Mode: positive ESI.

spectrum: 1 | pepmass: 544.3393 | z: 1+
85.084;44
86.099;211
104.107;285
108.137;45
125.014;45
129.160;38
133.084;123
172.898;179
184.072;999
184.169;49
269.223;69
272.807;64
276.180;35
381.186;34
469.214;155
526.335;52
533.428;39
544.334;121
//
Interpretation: [M+H]+ of LPC 20:4, C28H50NO7P (rule-based lipid annotation). Observed at 87 s.
Fragment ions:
- 544.334 C28H51NO7P+ precursor
- 184.169 C11H22NO+
- 184.072 C5H15NO4P+
- 104.107 C5H14NO+

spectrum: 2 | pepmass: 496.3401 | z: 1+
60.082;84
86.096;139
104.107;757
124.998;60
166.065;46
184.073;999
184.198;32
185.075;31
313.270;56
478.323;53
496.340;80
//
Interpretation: LPC 16:0, C24H50NO7P, [M+H]+; lysophosphatidylcholine by its class-specific fragments. Observed at 92 s.
Fragment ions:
- 496.340 C24H51NO7P+ precursor
- 184.073 C5H15NO4P+
- 166.065 C12H8N+
- 104.107 C5H14NO+
- 86.096 C5H12N+

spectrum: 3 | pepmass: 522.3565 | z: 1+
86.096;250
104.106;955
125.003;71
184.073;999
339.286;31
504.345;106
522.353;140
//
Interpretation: Fragments are those of a lysophosphatidylcholine. Mass fits LPC 18:1, C26H52NO7P, as [M+H]+. Observed at 99 s.
Fragment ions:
- 522.353 C26H53NO7P+ precursor
- 504.345 C26H51NO6P+
- 184.073 C5H15NO4P+
- 104.106 C5H14NO+
- 86.096 C5H12N+

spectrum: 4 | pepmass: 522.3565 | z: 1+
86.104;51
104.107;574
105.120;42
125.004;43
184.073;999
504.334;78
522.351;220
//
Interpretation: Fragments are those of a lysophosphatidylcholine. Mass fits LPC 18:1, C26H52NO7P, as [M+H]+. Observed at 109 s.
Fragment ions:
- 522.351 C26H53NO7P+ precursor
- 184.073 C5H15NO4P+
- 104.107 C5H14NO+

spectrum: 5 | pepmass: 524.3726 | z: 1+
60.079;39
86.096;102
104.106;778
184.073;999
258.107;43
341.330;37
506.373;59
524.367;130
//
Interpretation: lysophosphatidylcholine; LPC 18:0; C26H54NO7P; [M+H]+. Observed at 143 s.
Fragment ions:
- 524.367 C26H55NO7P+ precursor
- 184.073 C5H15NO4P+
- 104.106 C5H14NO+
- 86.096 C5H12N+

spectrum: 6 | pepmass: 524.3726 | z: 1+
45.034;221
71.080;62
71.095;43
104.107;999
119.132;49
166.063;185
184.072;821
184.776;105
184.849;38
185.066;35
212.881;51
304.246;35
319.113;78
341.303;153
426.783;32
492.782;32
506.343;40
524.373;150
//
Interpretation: LPC 18:0, C26H54NO7P, [M+H]+; lysophosphatidylcholine by its class-specific fragments. Observed at 152 s.
Fragment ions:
- 524.373 C26H55NO7P+ precursor
- 341.303 C21H41O3+
- 184.072 C9H12O4+•
- 166.063 C5H13NO3P+
- 104.107 C5H14NO+

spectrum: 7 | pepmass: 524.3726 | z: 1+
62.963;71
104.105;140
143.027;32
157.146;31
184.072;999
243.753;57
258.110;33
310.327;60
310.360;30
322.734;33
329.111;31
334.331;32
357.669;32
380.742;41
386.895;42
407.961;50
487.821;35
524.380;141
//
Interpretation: Fragments are those of a lysophosphatidylcholine. Mass fits LPC 18:0, C26H54NO7P, as [M+H]+. Observed at 160 s.
Fragment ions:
- 184.072 C9H12O4+•

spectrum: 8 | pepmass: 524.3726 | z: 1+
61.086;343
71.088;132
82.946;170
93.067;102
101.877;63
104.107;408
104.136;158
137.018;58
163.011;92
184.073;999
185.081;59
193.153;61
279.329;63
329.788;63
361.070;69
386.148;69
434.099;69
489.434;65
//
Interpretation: Lipid: LPC 18:0 (C26H54NO7P, [M+H]+). The spectrum gives chain length, not branching or attachment site. Observed at 168 s.
Fragment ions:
- 185.081 C9H13O4+
- 184.073 C5H15NO4P+
- 104.107 C5H14NO+

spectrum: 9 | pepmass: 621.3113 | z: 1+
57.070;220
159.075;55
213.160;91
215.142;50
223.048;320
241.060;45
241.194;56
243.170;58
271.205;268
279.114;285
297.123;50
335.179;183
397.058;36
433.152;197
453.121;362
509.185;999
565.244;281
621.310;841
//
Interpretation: Ion C33H51O7P2+, likely [M+H]+ of C33H50O7P2; structure open. Likely class: Benzene and substituted derivatives. Estimated probability 0.94. Observed at 214 s.
Fragment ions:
- 621.310 C33H51O7P2+ precursor
- 509.185 C25H35O7P2+
- 453.121 C21H27O7P2+
- 433.152 C19H31O7P2+
- 335.179 C26H23+
- 279.114 C15H20O3P+
- 271.205 C19H27O+
- 241.194 C18H25+
- 223.048 C4H17O6P2+
- 215.142 C15H19O+
- 57.070 C4H9+
Candidates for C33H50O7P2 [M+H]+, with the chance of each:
- CC(C)(C)c1ccc(OP2OCC3(CO2)COP(=O)(Oc2ccc(C(C)(C)C)cc2C(C)(C)C)OC3)c(C(C)(C)C)c1 (0.30)
- CC(C)(C)c1ccc(OP2(=O)OCC3(CO2)COP(=O)(c2ccc(C(C)(C)C)cc2C(C)(C)C)OC3)c(C(C)(C)C)c1 (in silico) (0.04)
- other (0.66)

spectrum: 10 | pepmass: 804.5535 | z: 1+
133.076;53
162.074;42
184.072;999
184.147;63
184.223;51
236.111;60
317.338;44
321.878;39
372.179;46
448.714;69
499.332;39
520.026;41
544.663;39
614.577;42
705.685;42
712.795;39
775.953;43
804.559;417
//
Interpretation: [M+H]+ of PC 38:7, C46H78NO8P (rule-based lipid annotation). Observed at 257 s.
Fragment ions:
- 804.559 C46H79NO8P+ precursor
- 372.179 C21H26NO5+
- 184.072 C5H15NO4P+

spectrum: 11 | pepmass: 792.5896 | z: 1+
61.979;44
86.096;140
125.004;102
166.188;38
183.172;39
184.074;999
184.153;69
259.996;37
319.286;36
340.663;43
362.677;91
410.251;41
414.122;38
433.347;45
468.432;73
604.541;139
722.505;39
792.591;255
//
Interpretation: [M+H]+ of PC O-38:6, C46H82NO7P (rule-based lipid annotation). Observed at 309 s.
Fragment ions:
- 792.591 C46H83NO7P+ precursor
- 433.347 C31H45O+
- 86.096 C5H12N+

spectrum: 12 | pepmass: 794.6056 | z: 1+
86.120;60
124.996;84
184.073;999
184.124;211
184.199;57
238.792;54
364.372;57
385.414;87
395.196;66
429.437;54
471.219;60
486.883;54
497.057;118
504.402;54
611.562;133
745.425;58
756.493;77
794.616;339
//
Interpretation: ether phosphatidylcholine; PC O-38:5; C46H84NO7P; [M+H]+. Observed at 339 s.
Fragment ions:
- 611.562 C41H73NO2+•
- 504.402 C31H54NO4+
- 395.196 C21H32O5P+
- 184.073 C5H15NO4P+

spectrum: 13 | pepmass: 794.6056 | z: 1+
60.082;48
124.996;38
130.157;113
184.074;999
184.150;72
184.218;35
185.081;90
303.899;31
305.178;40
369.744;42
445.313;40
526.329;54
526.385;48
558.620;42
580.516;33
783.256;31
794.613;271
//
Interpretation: Level 3: PC O-38:5 | C46H84NO7P | [M+H]+. Observed at 352 s.
Fragment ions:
- 794.613 C46H85NO7P+ precursor
- 526.385 C26H57NO7P+
- 526.329 C28H49NO6P+
- 185.081 C9H13O4+

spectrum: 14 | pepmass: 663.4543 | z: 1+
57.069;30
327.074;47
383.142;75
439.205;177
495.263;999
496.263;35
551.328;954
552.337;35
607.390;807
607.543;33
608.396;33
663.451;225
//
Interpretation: Putatively Tris(2,4-di-tert-butylphenyl)phosphate (C42H63O4P, [M+H]+): CC(C)(C)c1ccc(OP(=O)(Oc2ccc(C(C)(C)C)cc2C(C)(C)C)Oc2ccc(C(C)(C)C)cc2C(C)(C)C)c(C(C)(C)C)c1. (Organic phosphoric acids and derivatives). Observed at 354 s.
Fragment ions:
- 663.451 C42H64O4P+ precursor
- 607.390 C38H56O4P+
- 551.328 C34H48O4P+
- 495.263 C30H40O4P+

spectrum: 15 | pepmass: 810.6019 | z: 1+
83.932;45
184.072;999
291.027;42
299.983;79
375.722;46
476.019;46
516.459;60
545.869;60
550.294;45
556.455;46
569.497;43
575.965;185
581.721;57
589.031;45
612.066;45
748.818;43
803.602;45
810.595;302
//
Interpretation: phosphatidylcholine; PC 38:4; C46H84NO8P; [M+H]+. Observed at 391 s.
Fragment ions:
- 810.595 C46H85NO8P+ precursor
- 516.459 C30H62NO5+
- 184.072 C9H12O4+•

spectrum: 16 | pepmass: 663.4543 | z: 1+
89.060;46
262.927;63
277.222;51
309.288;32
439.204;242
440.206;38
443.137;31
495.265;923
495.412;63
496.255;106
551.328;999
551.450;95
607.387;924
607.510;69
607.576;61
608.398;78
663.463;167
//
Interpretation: Tris(2,4-di-tert-butylphenyl)phosphate, CC(C)(C)c1ccc(OP(=O)(Oc2ccc(C(C)(C)C)cc2C(C)(C)C)Oc2ccc(C(C)(C)C)cc2C(C)(C)C)c(C(C)(C)C)c1; C42H63O4P, [M+H]+. No standard was run. Likely class: Organic phosphoric acids and derivatives. Estimated probability 0.91. Observed at 400 s.
Fragment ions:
- 607.387 C38H56O4P+
- 551.328 C34H48O4P+
- 495.265 C30H40O4P+
Candidates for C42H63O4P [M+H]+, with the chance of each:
- Tris(2,4-di-tert-butylphenyl)phosphate, CC(C)(C)c1ccc(OP(=O)(Oc2ccc(C(C)(C)C)cc2C(C)(C)C)Oc2ccc(C(C)(C)C)cc2C(C)(C)C)c(C(C)(C)C)c1 (0.91)
- other (0.09)

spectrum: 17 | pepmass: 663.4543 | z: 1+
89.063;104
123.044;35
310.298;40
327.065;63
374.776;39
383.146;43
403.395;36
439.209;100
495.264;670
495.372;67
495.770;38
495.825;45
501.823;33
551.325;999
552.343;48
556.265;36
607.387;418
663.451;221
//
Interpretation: Tris(2,4-di-tert-butylphenyl)phosphate, CC(C)(C)c1ccc(OP(=O)(Oc2ccc(C(C)(C)C)cc2C(C)(C)C)Oc2ccc(C(C)(C)C)cc2C(C)(C)C)c(C(C)(C)C)c1; C42H63O4P, [M+H]+. No standard was run. Likely class: Organic phosphoric acids and derivatives. Estimated probability 0.90. Observed at 433 s.
Fragment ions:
- 663.451 C42H64O4P+ precursor
- 551.325 C34H48O4P+
- 495.264 C30H40O4P+
Candidates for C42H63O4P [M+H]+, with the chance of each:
- Tris(2,4-di-tert-butylphenyl)phosphate, CC(C)(C)c1ccc(OP(=O)(Oc2ccc(C(C)(C)C)cc2C(C)(C)C)Oc2ccc(C(C)(C)C)cc2C(C)(C)C)c(C(C)(C)C)c1 (0.90)
- other (0.10)

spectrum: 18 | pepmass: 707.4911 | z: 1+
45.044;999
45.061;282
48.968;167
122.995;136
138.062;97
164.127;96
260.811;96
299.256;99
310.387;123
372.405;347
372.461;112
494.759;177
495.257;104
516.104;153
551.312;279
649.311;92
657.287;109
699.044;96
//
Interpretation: No confident match or formula. Observed at 523 s.

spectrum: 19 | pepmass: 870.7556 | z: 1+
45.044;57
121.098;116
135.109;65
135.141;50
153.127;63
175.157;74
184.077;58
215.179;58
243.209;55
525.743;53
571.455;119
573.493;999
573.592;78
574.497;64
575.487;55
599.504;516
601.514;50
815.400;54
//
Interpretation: The ion is C55H100NO6+. Likely class: Glycerolipids. Estimated probability 1.00. Observed at 582 s.
Fragment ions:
- 599.504 C39H67O4+
- 243.209 C18H27+
- 215.179 C16H23+
- 153.127 C10H17O+

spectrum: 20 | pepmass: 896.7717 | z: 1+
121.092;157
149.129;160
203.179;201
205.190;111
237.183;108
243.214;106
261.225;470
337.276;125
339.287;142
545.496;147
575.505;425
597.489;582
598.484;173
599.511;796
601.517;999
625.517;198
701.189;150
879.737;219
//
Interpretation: The ion is C57H102NO6+. Likely class: Glycerolipids. Estimated probability 1.00. Observed at 596 s.
Fragment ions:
- 625.517 C41H69O4+
- 601.517 C39H69O4+
- 575.505 C40H65NO+•
- 545.496 C39H63N+•
- 339.287 C21H39O3+
- 337.276 C24H35N+•
- 203.179 C15H23+

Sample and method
Organism or sample type: Rattus norvegicus
Study design: Rats were fed diets differing in starch type (control amylopectin starch, high-amylose resistant starch, whole grain waxy flour, whole grain high-amylose flour). Plasma metabolites, especially indoles and bile salts that gut microbiota may modify, were profiled by mass spectrometry.
Method: lipidomics CSH MS/MS positive
Group: pooled sample per diet group
Treatment: resistant starch (high-amylose starch)
Material: plasma
Data set: Metabolomics Workbench ST000343 - GNPS - Modification of metabolites by gut microbiota in response to diet
